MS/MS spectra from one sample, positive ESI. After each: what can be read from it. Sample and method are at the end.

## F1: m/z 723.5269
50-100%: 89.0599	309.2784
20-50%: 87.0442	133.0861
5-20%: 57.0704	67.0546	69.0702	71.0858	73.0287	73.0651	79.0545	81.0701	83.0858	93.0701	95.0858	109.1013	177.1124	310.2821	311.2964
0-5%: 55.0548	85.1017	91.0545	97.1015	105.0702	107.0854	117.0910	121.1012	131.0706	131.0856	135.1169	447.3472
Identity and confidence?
Ion formula C38H75O12+; adduct and structure open. (p = 0.97). Eluted at 8.3 min.
Peak formulas, by exact mass: 55.0548 C4H7+; 57.0704 C4H9+; 67.0546 C5H7+; 69.0702 C5H9+; 71.0858 C5H11+; 73.0287 C3H5O2+; 73.0651 C4H9O+; 79.0545 C6H7+; 81.0701 C6H9+; 83.0858 C6H11+; 87.0442 C4H7O2+; 89.0599 C4H9O2+; 93.0701 C7H9+; 95.0858 C7H11+; 97.1015 C7H13+; 109.1013 C8H13+; 135.1169 C10H15+; 309.2784 C20H37O2+; 311.2964 C20H39O2+

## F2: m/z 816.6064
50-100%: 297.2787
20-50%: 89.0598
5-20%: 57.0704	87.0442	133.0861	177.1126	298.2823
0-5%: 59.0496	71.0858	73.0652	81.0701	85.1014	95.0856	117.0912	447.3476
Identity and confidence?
Likely formula C41H82O14 ([M+NH4]+, ion C41H86NO14+). (p = 0.90). Eluted at 8.4 min.
Candidates for C41H82O14 [M+NH4]+, with the chance of each: CCCCCCCCCCCCCCCCC(=O)OCCOCCOCCOCCOCCOCCOCCOCCOCCOCCOCCOCCO (in silico), p=19%; something else, p=81%
Peak formulas, by exact mass: 57.0704 C4H9+; 71.0858 C5H11+; 87.0442 C4H7O2+; 89.0598 C4H9O2+; 297.2787 C19H37O2+

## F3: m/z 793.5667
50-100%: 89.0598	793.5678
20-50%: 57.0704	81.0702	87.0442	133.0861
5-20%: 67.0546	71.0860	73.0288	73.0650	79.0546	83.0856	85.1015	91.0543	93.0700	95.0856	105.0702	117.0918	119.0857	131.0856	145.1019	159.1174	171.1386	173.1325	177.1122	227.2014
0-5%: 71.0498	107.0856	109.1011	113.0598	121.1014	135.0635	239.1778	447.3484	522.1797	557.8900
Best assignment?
Likely formula C40H82O13 ([M+Na]+, ion C40H82NaO13+). Likely class: Organooxygen compounds. This ion alone may not settle the call. (p = 0.92). Eluted at 8.5 min.
Peak formulas, by exact mass: 57.0704 C4H9+; 67.0546 C5H7+; 71.0498 C4H7O+; 71.0860 C5H11+; 73.0288 C3H5O2+; 73.0650 C4H9O+; 79.0546 C6H7+; 81.0702 C6H9+; 83.0856 C6H11+; 85.1015 C6H13+; 87.0442 C4H7O2+; 89.0598 C4H9O2+; 91.0543 C7H7+; 93.0700 C7H9+; 95.0856 C7H11+; 105.0702 C8H9+; 107.0856 C8H11+; 109.1011 C8H13+; 117.0918 C6H13O2+; 119.0857 C9H11+; 121.1014 C9H13+; 131.0856 C10H11+; 145.1019 C11H13+; 159.1174 C12H15+; 171.1386 C10H19O2+; 173.1325 C13H17+; 227.2014 C14H27O2+; 793.5678 C40H82NaO13+ (precursor)

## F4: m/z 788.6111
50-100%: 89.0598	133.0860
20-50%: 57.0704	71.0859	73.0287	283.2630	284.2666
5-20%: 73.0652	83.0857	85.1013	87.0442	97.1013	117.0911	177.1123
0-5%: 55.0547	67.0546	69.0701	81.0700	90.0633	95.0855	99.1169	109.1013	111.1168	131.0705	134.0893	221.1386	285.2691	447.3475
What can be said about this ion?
Likely formula C40H82O13 ([M+NH4]+, ion C40H86NO13+). Likely class: Organooxygen compounds. (p = 0.98). Eluted at 8.5 min.
Candidates for C40H82O13 [M+NH4]+, with the chance of each: CCCCCCCCCCCCCCCCOCCOCCOCCOCCOCCOCCOCCOCCOCCOCCOCCOCCO, p=30%; something else, p=70%
Peak formulas, by exact mass: 57.0704 C4H9+; 69.0701 C5H9+; 71.0859 C5H11+; 73.0287 C3H5O2+; 73.0652 C4H9O+; 83.0857 C6H11+; 85.1013 C6H13+; 87.0442 C4H7O2+; 89.0598 C4H9O2+; 97.1013 C7H13+; 111.1168 C8H15+; 117.0911 C6H13O2+; 283.2630 C18H35O2+

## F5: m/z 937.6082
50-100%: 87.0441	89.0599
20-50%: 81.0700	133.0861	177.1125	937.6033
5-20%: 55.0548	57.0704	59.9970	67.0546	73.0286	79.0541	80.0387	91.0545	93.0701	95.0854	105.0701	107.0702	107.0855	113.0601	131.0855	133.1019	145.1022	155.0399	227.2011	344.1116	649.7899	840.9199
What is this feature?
Likely formula C46H90O17 ([M+Na]+, ion C46H90NaO17+). Likely class: Carboxylic acids and derivatives. This ion alone may not settle the call. (p = 0.91). Eluted at 8.6 min.
Peak formulas, by exact mass: 55.0548 C4H7+; 57.0704 C4H9+; 67.0546 C5H7+; 73.0286 C3H5O2+; 79.0541 C6H7+; 81.0700 C6H9+; 87.0441 C4H7O2+; 89.0599 C4H9O2+; 91.0545 C7H7+; 93.0701 C7H9+; 95.0854 C7H11+; 105.0701 C8H9+; 107.0702 C4H11O3+; 107.0855 C8H11+; 113.0601 C6H9O2+; 131.0855 C10H11+; 145.1022 C11H13+; 227.2011 C14H27O2+; 937.6033 C46H90NaO17+ (precursor)

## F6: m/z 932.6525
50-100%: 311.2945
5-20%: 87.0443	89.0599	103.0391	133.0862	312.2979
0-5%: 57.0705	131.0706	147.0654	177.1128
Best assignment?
Likely formula C46H90O17 ([M+NH4]+, ion C46H94NO17+). Likely class: Carboxylic acids and derivatives. (p = 0.97). Eluted at 8.6 min.
Candidates for C46H90O17 [M+NH4]+, with the chance of each: CCCCCCCCCCCCCCCCCC(=O)OCCOCCOCCOCCOCCOCCOCCOCCOCCOCCOCCOCCOCCOCC(=O)O (in silico), p=19%; something else, p=81%
Peak formulas, by exact mass: 87.0443 C4H7O2+; 89.0599 C4H9O2+; 103.0391 C4H7O3+; 311.2945 C20H39O2+

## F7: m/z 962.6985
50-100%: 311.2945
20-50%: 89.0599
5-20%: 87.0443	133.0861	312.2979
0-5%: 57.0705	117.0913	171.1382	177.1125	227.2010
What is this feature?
Likely formula C48H96O17 ([M+NH4]+, ion C48H100NO17+). (p = 0.93). Eluted at 8.7 min.
Candidates for C48H96O17 [M+NH4]+, with the chance of each: CCCCCCCCCCCCCCCCCC(=O)OCCOCCOCCOCCOCCOCCOCCOCCOCCOCCOCCOCCOCCOCCOCCO (in silico), p=20%; something else, p=80%
Peak formulas, by exact mass: 87.0443 C4H7O2+; 89.0599 C4H9O2+; 311.2945 C20H39O2+

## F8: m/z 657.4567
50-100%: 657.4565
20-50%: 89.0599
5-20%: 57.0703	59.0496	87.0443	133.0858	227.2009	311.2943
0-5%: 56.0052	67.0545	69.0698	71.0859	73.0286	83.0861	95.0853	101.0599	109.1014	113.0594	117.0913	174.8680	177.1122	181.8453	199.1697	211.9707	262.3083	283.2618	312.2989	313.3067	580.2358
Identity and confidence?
Likely formula C34H66O10 ([M+Na]+, ion C34H66NaO10+). Likely class: Fatty Acyls. This ion alone may not settle the call. (p = 0.92). Eluted at 9.0 min.
Peak formulas, by exact mass: 57.0703 C4H9+; 59.0496 C3H7O+; 67.0545 C5H7+; 69.0698 C5H9+; 71.0859 C5H11+; 73.0286 C3H5O2+; 83.0861 C6H11+; 87.0443 C4H7O2+; 95.0853 C7H11+; 101.0599 C5H9O2+; 109.1014 C8H13+; 113.0594 C6H9O2+; 117.0913 C6H13O2+; 199.1697 C12H23O2+; 227.2009 C14H27O2+; 283.2618 C18H35O2+; 311.2943 C20H39O2+; 657.4565 C34H66NaO10+ (precursor)

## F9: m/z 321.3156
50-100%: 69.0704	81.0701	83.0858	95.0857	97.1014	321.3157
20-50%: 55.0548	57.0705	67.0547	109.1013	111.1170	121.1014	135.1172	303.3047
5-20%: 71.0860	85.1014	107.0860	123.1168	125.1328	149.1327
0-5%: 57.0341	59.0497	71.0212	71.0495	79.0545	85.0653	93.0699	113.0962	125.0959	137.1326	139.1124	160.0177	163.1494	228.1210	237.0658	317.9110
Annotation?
Ion formula C22H41O+; adduct and structure open. Likely class: Fatty Acyls. (p = 1.00). Eluted at 9.1 min.
Peak formulas, by exact mass: 55.0548 C4H7+; 57.0705 C4H9+; 67.0547 C5H7+; 69.0704 C5H9+; 71.0495 C4H7O+; 71.0860 C5H11+; 79.0545 C6H7+; 81.0701 C6H9+; 83.0858 C6H11+; 85.1014 C6H13+; 93.0699 C7H9+; 95.0857 C7H11+; 97.1014 C7H13+; 107.0860 C8H11+; 109.1013 C8H13+; 111.1170 C8H15+; 121.1014 C9H13+; 123.1168 C9H15+; 125.1328 C9H17+; 135.1172 C10H15+; 137.1326 C10H17+; 149.1327 C11H17+; 163.1494 C12H19+; 303.3047 C22H39+ (loss of H2O); 321.3157 C22H41O+ (precursor)

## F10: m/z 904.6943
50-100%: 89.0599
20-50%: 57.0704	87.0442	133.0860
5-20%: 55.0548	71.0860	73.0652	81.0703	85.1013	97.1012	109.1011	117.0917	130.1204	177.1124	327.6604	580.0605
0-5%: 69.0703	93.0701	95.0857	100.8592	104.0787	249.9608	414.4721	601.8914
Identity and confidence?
Likely formula C46H94O15 ([M+NH4]+, ion C46H98NO15+). Likely class: Organooxygen compounds. (p = 0.91). Eluted at 9.1 min.
Candidates for C46H94O15 [M+NH4]+, with the chance of each: CCCCCCCCCCCCCCCCCCOCCOCCOCCOCCOCCOCCOCCOCCOCCOCCOCCOCCOCCOCCO, p=49%; something else, p=51%
Peak formulas, by exact mass: 55.0548 C4H7+; 57.0704 C4H9+; 69.0703 C5H9+; 71.0860 C5H11+; 73.0652 C4H9O+; 81.0703 C6H9+; 85.1013 C6H13+; 87.0442 C4H7O2+; 89.0599 C4H9O2+; 93.0701 C7H9+; 95.0857 C7H11+; 97.1012 C7H13+; 109.1011 C8H13+; 117.0917 C6H13O2+

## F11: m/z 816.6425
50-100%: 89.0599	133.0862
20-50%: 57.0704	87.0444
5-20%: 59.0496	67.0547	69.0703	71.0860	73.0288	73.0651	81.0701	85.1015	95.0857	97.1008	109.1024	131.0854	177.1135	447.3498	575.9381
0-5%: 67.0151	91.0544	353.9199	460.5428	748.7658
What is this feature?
Likely formula C42H86O13 ([M+NH4]+, ion C42H90NO13+). Likely class: Organooxygen compounds. (p = 0.93). Eluted at 9.1 min.
Candidates for C42H86O13 [M+NH4]+, with the chance of each: CCCCCCCCCCCCCCCCCCOCCOCCOCCOCCOCCOCCOCCOCCOCCOCCOCCOCCO, p=49%; something else, p=51%
Peak formulas, by exact mass: 57.0704 C4H9+; 59.0496 C3H7O+; 67.0547 C5H7+; 69.0703 C5H9+; 71.0860 C5H11+; 73.0288 C3H5O2+; 73.0651 C4H9O+; 81.0701 C6H9+; 85.1015 C6H13+; 87.0444 C4H7O2+; 89.0599 C4H9O2+; 91.0544 C7H7+; 95.0857 C7H11+; 97.1008 C7H13+; 131.0854 C10H11+

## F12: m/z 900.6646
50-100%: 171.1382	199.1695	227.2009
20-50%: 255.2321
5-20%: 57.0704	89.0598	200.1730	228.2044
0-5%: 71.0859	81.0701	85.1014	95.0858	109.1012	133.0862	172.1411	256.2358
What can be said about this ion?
Likely formula C46H90O15 ([M+NH4]+, ion C46H94NO15+). Likely class: Glycerolipids. (p = 0.97). Eluted at 9.2 min.
Candidates for C46H90O15 [M+NH4]+, with the chance of each: CCCCCCCCCCCC(=O)OCCOCCOCCOCCOCCOCCOCCOCCOCCOCCOCCOCCOC(=O)CCCCCCCCC, p=48%; CCCCCCCCCCCCCC(=O)OCCOCCOCCOCCOCCOCCOCCOCCOCCOCCOCCOCCOC(=O)CCCCCCC (in silico), p=8%; something else, p=44%
Peak formulas, by exact mass: 57.0704 C4H9+; 89.0598 C4H9O2+; 95.0858 C7H11+; 171.1382 C10H19O2+; 199.1695 C12H23O2+; 227.2009 C14H27O2+; 255.2321 C16H31O2+

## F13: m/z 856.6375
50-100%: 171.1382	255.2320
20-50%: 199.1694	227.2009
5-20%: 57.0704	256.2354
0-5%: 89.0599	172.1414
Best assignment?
Likely formula C44H86O14 ([M+NH4]+, ion C44H90NO14+). (p = 0.98). Eluted at 9.2 min.
Candidates for C44H86O14 [M+NH4]+, with the chance of each: CCCCCCCCCCCC(=O)OCCOCCOCCOCCOCCOCCOCCOCCOCCOCCOCCOC(=O)CCCCCCCCC, p=25%; CCCCCCCCCCCCCC(=O)OCCOCCOCCOCCOCCOCCOCCOCCOCCOCCOCCOC(=O)CCCCCCC (in silico), p=16%; something else, p=59%
Peak formulas, by exact mass: 57.0704 C4H9+; 171.1382 C10H19O2+; 199.1694 C12H23O2+; 227.2009 C14H27O2+; 255.2320 C16H31O2+

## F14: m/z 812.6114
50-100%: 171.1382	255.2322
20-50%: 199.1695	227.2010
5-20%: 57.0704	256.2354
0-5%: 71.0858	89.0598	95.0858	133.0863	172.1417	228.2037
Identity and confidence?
Likely formula C42H82O13 ([M+NH4]+, ion C42H86NO13+). (p = 0.98). Eluted at 9.2 min.
Candidates for C42H82O13 [M+NH4]+, with the chance of each: CCCCCCCCCCCC(=O)OCCOCCOCCOCCOCCOCCOCCOCCOCCOCCOC(=O)CCCCCCCCC, p=32%; CCCCCCCCCCCCCC(=O)OCCOCCOCCOCCOCCOCCOCCOCCOCCOCCOC(=O)CCCCCCC (in silico), p=9%; something else, p=59%
Peak formulas, by exact mass: 57.0704 C4H9+; 89.0598 C4H9O2+; 171.1382 C10H19O2+; 199.1695 C12H23O2+; 227.2010 C14H27O2+; 255.2322 C16H31O2+

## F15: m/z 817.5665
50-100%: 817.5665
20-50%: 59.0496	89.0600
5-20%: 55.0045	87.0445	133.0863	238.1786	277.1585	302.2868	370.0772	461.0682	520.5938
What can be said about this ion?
Likely formula C42H82O13 ([M+Na]+, ion C42H82NaO13+). This ion alone may not settle the call. (p = 0.91). Eluted at 9.2 min.
Peak formulas, by exact mass: 59.0496 C3H7O+; 87.0445 C4H7O2+; 89.0600 C4H9O2+; 817.5665 C42H82NaO13+ (precursor)

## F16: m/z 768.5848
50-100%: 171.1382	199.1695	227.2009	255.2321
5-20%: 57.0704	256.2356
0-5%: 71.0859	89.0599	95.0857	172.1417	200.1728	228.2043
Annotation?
Likely formula C40H78O12 ([M+NH4]+, ion C40H82NO12+). Likely class: Glycerolipids. (p = 0.99). Eluted at 9.3 min.
Candidates for C40H78O12 [M+NH4]+, with the chance of each: CCCCCCCCCCCC(=O)OCCOCCOCCOCCOCCOCCOCCOCCOCCOC(=O)CCCCCCCCC, p=44%; CCCCCCCCCCCCCC(=O)OCCOCCOCCOCCOCCOCCOCCOCCOCCOC(=O)CCCCCCC (in silico), p=8%; something else, p=48%
Peak formulas, by exact mass: 57.0704 C4H9+; 171.1382 C10H19O2+; 199.1695 C12H23O2+; 227.2009 C14H27O2+; 255.2321 C16H31O2+

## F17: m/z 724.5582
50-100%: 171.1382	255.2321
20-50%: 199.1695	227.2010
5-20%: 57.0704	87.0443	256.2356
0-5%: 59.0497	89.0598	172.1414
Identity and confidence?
Likely formula C38H74O11 ([M+NH4]+, ion C38H78NO11+). Likely class: Glycerolipids. (p = 0.97). Eluted at 9.3 min.
Candidates for C38H74O11 [M+NH4]+, with the chance of each: CCCCCCCCCCCCCC(=O)OCCOCCOCCOCCOCCOCCOCCOCCOC(=O)CCCCCCC (in silico), p=18%; CCCCCCCCCCCC(=O)OCCOCCOCCOCCOCCOCCOCCOCCOC(=O)CCCCCCCCC, p=4%; something else, p=78%
Peak formulas, by exact mass: 57.0704 C4H9+; 87.0443 C4H7O2+; 171.1382 C10H19O2+; 199.1695 C12H23O2+; 227.2010 C14H27O2+; 255.2321 C16H31O2+

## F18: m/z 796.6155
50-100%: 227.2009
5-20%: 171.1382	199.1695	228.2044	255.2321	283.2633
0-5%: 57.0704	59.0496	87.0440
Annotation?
Likely formula C42H82O12 ([M+NH4]+, ion C42H86NO12+). (p = 0.93). Eluted at 9.6 min.
Candidates for C42H82O12 [M+NH4]+, with the chance of each: CCCCCCCCCCCCCCCC(=O)OCCOCCOCCOCCOCCOCCOCCOCCOCCOC(=O)CCCCCCC, p=30%; CCCCCCCCCCCC(=O)OCCOCCOCCOCCOCCOCCOCCOCCOCCOC(=O)CCCCCCCCCCC, p=26%; CCCCCCCCCCCCCCCC(=O)OCCOCCOCCOCCOCCOCCOCCOCCOCCOC(=O)C(CC)CCCC, p=4%; something else, p=40%
Peak formulas, by exact mass: 171.1382 C10H19O2+; 199.1695 C12H23O2+; 227.2009 C14H27O2+; 255.2321 C16H31O2+; 283.2633 C18H35O2+

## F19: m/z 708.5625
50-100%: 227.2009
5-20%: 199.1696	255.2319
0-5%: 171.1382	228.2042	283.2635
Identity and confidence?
Likely formula C38H74O10 ([M+NH4]+, ion C38H78NO10+). Likely class: Glycerolipids. (p = 0.96). Eluted at 9.7 min.
Candidates for C38H74O10 [M+NH4]+, with the chance of each: CCCCCCCCCCCC(=O)OCCOCCOCCOCCOCCOCCOCCOC(=O)CCCCCCCCCCC, p=48%; something else, p=52%
Peak formulas, by exact mass: 199.1696 C12H23O2+; 227.2009 C14H27O2+; 255.2319 C16H31O2+

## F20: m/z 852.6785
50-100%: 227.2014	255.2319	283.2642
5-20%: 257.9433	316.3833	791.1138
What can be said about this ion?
Likely formula C46H90O12 ([M+NH4]+, ion C46H94NO12+). Likely class: Glycerolipids. (p = 0.92). Eluted at 10.3 min.
Candidates for C46H90O12 [M+NH4]+, with the chance of each: CCCCCCCCCCCCCCCC(=O)OCCOCCOCCOCCOCCOCCOCCOCCOCCOC(=O)CCCCCCCCCCC, p=48%; CCCCCCCCCCCCCC(=O)OCCOCCOCCOCCOCCOCCOCCOCCOCCOC(=O)CCCCCCCCCCCCC (in silico), p=6%; something else, p=46%
Peak formulas, by exact mass: 227.2014 C14H27O2+; 255.2319 C16H31O2+; 283.2642 C18H35O2+

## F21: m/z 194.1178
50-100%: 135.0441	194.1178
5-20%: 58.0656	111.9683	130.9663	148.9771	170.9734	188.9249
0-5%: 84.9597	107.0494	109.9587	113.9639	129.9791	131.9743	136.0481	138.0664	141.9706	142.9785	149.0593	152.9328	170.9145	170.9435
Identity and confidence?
Likely formula C11H15NO2 ([M+H]+, ion C11H16NO2+). (p = 0.94). Eluted at 12.1 min.
Candidates for C11H15NO2 [M+H]+, with the chance of each: Butyl 4-aminobenzoate, CCCCOC(=O)c1ccc(N)cc1, p=8%; CNC(C)Cc1cccc(C(=O)O)c1 (in silico), p=3%; something else, p=89%
Peak formulas, by exact mass: 58.0656 C3H8N+; 135.0441 C8H7O2+ (loss of C3H9N); 194.1178 C11H16NO2+ (precursor)

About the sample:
MS platform: Q Exactive
Study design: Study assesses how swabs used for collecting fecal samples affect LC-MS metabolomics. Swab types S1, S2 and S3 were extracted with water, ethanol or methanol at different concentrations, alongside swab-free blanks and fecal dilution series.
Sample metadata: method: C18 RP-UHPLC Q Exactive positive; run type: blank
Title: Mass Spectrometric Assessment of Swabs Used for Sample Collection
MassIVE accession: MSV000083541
